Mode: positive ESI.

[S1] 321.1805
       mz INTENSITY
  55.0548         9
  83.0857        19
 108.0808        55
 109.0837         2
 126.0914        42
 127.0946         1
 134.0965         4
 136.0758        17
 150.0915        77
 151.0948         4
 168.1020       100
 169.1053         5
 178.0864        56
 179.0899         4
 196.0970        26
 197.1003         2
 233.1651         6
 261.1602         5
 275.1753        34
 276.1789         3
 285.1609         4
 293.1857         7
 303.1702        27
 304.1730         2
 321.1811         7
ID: Likely formula C17H24N2O4 ([M+H]+, ion C17H25N2O4+). Observed at 220 s.
Peak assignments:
  55.0548: C4H7+
  83.0857: C6H11+
  108.0808: C7H10N+
  126.0914: C7H12NO+
  136.0758: C8H10NO+
  150.0915: C9H12NO+
  168.1020: C9H14NO2+
  178.0864: C10H12NO2+
  196.0970: C10H14NO3+
  233.1651: C14H21N2O+
  261.1602: C15H21N2O2+
  275.1753: C16H23N2O2+
  293.1857: C16H25N2O3+
  303.1702: C17H23N2O3+
  321.1811: precursor

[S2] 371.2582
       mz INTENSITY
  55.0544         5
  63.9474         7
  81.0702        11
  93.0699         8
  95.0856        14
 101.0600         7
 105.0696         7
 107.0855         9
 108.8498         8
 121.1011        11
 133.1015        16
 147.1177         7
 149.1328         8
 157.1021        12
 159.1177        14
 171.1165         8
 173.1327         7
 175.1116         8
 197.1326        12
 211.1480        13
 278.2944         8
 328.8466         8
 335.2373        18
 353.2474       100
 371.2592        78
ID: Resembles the [M+H-H2O]+ spectrum of ChenoDeoxyCholic acid (CC(CCC(=O)O)C1CCC2C3C(O)CC4CC(O)CCC4(C)C3CCC12C, m/z 375.2894); the precursor differs by -H4. (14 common, 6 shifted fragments) Ion formula C24H35O3+. The formula is firmer than the structure. Observed at 199 s.
Peak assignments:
  55.0544: C4H7+
  81.0702: C6H9+
  93.0699: C7H9+
  95.0856: C7H11+
  101.0600: C5H9O2+
  105.0696: C8H9+
  107.0855: C8H11+
  121.1011: C9H13+
  133.1015: C10H13+
  147.1177: C11H15+
  149.1328: C11H17+
  157.1021: C12H13+
  159.1177: C12H15+
  171.1165: C13H15+
  173.1327: C13H17+
  175.1116: C12H15O+
  197.1326: C15H17+
  211.1480: C16H19+
  335.2373: C24H31O+
  353.2474: C24H33O2+
  371.2592: precursor

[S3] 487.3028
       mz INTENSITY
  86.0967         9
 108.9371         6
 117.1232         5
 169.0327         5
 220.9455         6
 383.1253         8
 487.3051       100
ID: Unassigned. Observed at 198 s.

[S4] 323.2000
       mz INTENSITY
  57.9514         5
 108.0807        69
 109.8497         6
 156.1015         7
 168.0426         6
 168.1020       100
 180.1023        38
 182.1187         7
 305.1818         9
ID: Unassigned. Observed at 201 s.

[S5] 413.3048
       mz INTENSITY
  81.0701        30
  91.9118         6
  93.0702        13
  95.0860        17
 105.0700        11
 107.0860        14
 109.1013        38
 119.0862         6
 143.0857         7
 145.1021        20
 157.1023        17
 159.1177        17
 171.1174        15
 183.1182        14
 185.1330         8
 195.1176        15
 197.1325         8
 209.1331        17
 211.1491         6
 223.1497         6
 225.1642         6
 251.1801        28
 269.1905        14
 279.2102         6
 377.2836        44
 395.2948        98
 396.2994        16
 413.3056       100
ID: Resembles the [M+H-2H2O]+ spectrum of 5beta-Bufol (CC(CCCC(C)(O)CO)C1CCC2C3C(O)CC4CC(O)CCC4(C)C3CC(O)C12C, m/z 417.3363); the precursor differs by -H4. 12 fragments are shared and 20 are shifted. Ion formula C27H41O3+. The link is tentative. Observed at 203 s.
Peak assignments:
  95.0860: C7H11+
  105.0700: C8H9+
  107.0860: C8H11+
  109.1013: C8H13+
  119.0862: C9H11+
  143.0857: C11H11+
  145.1021: C11H13+
  157.1023: C12H13+
  159.1177: C12H15+
  171.1174: C13H15+
  185.1330: C14H17+
  195.1176: C15H15+
  197.1325: C15H17+
  209.1331: C16H17+
  211.1491: C16H19+
  225.1642: C17H21+
  251.1801: C19H23+
  269.1905: C19H25O+
  377.2836: C27H37O+
  395.2948: C27H39O2+
  413.3056: precursor

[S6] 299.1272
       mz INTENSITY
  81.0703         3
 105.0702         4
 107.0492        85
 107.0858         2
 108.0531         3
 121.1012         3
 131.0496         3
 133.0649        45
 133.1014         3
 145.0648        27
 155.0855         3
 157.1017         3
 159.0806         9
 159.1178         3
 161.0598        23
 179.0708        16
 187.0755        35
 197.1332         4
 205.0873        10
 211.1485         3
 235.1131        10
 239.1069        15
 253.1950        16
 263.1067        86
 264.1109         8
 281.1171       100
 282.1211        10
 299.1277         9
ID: Putatively Enterolactone (C18H18O4, [M+H]+): O=C1OCC(Cc2cccc(O)c2)C1Cc1cccc(O)c1. Belongs to Furanoid lignans. Observed at 196 s.
Peak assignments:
  107.0492: C7H7O+
  133.0649: C9H9O+
  145.0648: C10H9O+
  159.0806: C11H11O+
  161.0598: C10H9O2+
  179.0708: C10H11O3+
  187.0755: C12H11O2+
  239.1069: C16H15O2+
  263.1067: C18H15O2+
  281.1171: C18H17O3+
  299.1277: precursor

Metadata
Source: Rattus norvegicus
Acquired on: Q Exactive
Preparation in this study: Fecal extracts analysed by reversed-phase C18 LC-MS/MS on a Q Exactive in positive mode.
Material: feces
Setting: normal light-dark cycle
Treatment: prebiotic diet
Data set: ONR Primary - Rat - fecal
